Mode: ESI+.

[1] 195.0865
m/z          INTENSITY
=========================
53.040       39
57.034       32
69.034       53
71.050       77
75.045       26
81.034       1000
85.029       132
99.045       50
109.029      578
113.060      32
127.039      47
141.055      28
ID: Main product ions: 109.029 C6H5O2+, 85.029 C4H5O2+, 81.034 C5H5O+. Tentative: Quebrachitol (C7H14O6, [M+H]+), COC1C(O)C(O)C(O)C(O)C1O, or a close isomer. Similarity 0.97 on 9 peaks. Collision energy 27.5.

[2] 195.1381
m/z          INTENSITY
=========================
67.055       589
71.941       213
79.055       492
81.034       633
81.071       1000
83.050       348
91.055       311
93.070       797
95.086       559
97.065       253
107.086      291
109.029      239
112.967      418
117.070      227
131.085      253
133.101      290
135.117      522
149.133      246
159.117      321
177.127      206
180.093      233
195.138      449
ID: Fragments: 93.070 C7H9+, 81.071 C6H9+, 81.034 C5H5O+, 67.055 C5H7+. The ion is C12H19O2+. Confidence 1.00. Collision energy 27.5.

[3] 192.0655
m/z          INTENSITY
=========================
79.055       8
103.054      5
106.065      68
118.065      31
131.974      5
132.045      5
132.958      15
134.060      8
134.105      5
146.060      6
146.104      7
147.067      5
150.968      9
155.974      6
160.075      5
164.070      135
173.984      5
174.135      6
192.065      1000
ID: C10H10NO3+; most likely C10H9NO3 as [M+H]+. No structure assigned. Confidence 0.93. Collision energy 27.5.

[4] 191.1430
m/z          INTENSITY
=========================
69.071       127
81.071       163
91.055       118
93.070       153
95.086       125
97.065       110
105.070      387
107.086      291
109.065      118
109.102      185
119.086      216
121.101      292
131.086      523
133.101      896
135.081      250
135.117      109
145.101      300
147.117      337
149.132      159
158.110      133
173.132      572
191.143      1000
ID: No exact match. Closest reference: b-Caryophyllene oxide, C=C1CCC2OC2(C)CCC2C1CC2(C)C ([M+H]+ 221.1900), shifted by -30.0470 (-C2H6). 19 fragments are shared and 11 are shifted. So [M+H]+ of C13H18O. The formula is firmer than the structure. Collision energy 27.5.

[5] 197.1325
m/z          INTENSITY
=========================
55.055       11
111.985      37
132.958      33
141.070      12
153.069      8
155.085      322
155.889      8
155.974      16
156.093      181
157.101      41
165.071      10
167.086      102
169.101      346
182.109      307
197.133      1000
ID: Fragment formulas: 169.101 C13H13+, 155.085 C12H11+. The ion is C15H17+. Confidence 1.00. Collision energy 27.5.

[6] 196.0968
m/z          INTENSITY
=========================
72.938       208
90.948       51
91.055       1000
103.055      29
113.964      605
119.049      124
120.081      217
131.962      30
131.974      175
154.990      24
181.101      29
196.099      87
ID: The ion is C10H14NO3+. Confidence 1.00. Collision energy 27.5.

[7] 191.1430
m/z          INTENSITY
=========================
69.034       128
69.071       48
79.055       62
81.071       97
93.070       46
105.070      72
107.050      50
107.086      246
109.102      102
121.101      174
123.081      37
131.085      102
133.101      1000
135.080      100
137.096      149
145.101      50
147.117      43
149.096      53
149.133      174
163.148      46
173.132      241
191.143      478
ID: The ion is C13H19O+. Confidence 1.00. Collision energy 27.5.

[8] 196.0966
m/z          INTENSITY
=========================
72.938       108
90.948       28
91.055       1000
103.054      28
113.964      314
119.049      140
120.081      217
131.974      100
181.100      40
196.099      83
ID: Assigned ions: 120.081 C8H10N+, 119.049 C8H7O+, 91.055 C7H7+. The ion is C10H14NO3+. Confidence 1.00. Collision energy 27.5.

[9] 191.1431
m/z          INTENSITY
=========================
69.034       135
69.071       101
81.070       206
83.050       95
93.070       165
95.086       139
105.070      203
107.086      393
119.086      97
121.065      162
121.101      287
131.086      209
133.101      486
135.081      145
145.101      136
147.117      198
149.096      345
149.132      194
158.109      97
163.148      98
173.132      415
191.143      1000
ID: Main product ions: 173.132 C13H17+, 133.101 C10H13+. The ion is C13H19O+. Confidence 1.00. Collision energy 27.5.

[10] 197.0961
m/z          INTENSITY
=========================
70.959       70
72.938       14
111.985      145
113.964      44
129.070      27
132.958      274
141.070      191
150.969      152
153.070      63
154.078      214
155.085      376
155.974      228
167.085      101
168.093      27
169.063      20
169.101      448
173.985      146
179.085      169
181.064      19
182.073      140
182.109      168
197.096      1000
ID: Peaks explained: 179.085 C14H11+, 169.101 C13H13+, 155.085 C12H11+, 141.070 C11H9+. The ion is C14H13O+. Confidence 0.99. Collision energy 27.5.

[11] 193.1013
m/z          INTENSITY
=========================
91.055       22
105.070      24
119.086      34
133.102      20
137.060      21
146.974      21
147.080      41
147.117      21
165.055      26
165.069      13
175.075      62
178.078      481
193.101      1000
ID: The ion is C15H13+. Confidence 0.98. Collision energy 27.5.

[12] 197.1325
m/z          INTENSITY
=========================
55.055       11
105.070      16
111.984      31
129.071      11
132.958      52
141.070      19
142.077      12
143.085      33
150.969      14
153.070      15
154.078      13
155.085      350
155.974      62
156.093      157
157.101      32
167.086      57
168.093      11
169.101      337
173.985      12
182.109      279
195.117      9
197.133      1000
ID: The ion is C15H17+. Confidence 1.00. Collision energy 27.5.

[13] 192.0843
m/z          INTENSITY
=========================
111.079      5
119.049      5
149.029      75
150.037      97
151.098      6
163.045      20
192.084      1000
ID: The ion is C11H14NS+. Confidence 0.99. Collision energy 27.5.

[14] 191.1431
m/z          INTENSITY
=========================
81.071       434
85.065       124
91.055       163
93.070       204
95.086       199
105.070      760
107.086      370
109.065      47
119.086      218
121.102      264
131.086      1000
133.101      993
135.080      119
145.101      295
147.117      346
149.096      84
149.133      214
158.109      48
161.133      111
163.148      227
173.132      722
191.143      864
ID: Fragments: 173.132 C13H17+, 133.101 C10H13+, 131.086 C10H11+, 105.070 C8H9+. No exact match. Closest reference: b-Caryophyllene oxide, C=C1CCC2OC2(C)CCC2C1CC2(C)C ([M+H]+ 221.1900), shifted by -30.0470 (-C2H6). (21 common, 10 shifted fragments) That gives C13H18O ([M+H]+). The link is tentative. Collision energy 27.5.

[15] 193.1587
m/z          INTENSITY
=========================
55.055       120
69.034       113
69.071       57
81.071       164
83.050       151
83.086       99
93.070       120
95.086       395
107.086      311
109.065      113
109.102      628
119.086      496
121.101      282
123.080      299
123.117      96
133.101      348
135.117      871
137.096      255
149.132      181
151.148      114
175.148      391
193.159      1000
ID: Main product ions: 135.117 C10H15+, 119.086 C9H11+, 109.102 C8H13+, 95.086 C7H11+. Level 3: related to the [M+H-2H2O]+ ion of 12-Hydroxy lauric acid, O=C(O)CCCCCCCCCCCO, with +C (+12.0000 Da). 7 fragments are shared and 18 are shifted. Ion formula C13H21O+. The scaffold is a hypothesis. Collision energy 27.5.

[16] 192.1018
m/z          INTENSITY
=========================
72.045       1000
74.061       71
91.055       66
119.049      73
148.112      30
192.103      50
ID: The ion is C11H14NO2+. Confidence 0.99. Collision energy 27.5.

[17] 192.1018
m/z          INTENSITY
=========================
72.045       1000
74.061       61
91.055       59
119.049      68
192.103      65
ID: Fragment formulas: 119.049 C8H7O+, 91.055 C7H7+, 74.061 C3H8NO+, 72.045 C3H6NO+. The ion is C11H14NO2+. Confidence 0.99. Collision energy 27.5.

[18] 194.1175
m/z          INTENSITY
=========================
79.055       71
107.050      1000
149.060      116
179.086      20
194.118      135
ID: Peaks explained: 149.060 C9H9O2+, 107.050 C7H7O+. The ion is C11H16NO2+. Confidence 1.00. Collision energy 27.5.

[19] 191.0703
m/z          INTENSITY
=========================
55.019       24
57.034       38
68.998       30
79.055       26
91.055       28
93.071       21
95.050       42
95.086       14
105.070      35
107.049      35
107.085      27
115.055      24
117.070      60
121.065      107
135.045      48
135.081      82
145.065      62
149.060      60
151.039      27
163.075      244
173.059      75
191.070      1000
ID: Fragments: 163.075 C10H11O2+, 121.065 C8H9O+. The ion is C11H11O3+. Confidence 1.00. Collision energy 27.5.

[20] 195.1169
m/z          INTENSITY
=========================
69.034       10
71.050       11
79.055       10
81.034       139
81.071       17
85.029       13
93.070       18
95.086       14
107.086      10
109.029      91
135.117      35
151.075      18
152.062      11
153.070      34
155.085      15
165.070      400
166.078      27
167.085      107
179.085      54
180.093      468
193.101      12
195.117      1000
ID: The ion is C15H15+. Confidence 1.00. Collision energy 27.5.

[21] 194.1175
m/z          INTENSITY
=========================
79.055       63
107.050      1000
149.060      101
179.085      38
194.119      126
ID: The ion is C11H16NO2+. Confidence 1.00. Collision energy 27.5.

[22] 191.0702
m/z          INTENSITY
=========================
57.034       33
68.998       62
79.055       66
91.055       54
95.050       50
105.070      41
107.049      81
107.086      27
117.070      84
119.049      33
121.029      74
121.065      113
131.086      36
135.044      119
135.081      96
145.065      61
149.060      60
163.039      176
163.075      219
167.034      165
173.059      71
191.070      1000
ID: The ion is C11H11O3+. Confidence 0.99. Collision energy 27.5.

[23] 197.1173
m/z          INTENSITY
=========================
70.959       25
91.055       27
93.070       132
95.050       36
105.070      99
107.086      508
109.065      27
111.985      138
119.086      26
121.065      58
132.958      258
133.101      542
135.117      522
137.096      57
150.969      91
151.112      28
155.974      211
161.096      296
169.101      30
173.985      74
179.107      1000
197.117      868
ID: Losses: H2O (water) to 179.107. C11H16O3, seen as [M+H]+. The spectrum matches Loliolide, CC1(C)CC(O)CC2(C)OC(=O)C=C12 (MSI level 2). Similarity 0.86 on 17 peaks. Collision energy 27.5.

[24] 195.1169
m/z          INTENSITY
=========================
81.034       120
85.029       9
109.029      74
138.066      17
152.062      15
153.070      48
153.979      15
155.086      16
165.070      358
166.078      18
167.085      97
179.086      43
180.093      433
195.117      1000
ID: The ion is C15H15+. Confidence 1.00. Collision energy 27.5.

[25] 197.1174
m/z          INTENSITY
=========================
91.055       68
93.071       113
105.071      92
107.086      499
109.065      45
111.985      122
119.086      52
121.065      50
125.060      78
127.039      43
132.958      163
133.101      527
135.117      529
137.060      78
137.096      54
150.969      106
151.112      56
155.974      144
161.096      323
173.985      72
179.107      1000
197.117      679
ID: Peaks explained: 179.107 C11H15O2+, 135.117 C10H15+. Level 2: Loliolide | C11H16O3 | [M+H]+ | CC12CC(O)CC(C)(C)C1=CC(=O)O2. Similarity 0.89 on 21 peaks. Collision energy 27.5.

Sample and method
Organism listed for the study: Taxus wallichiana var. chinensis
Instrument: Q Exactive
Study: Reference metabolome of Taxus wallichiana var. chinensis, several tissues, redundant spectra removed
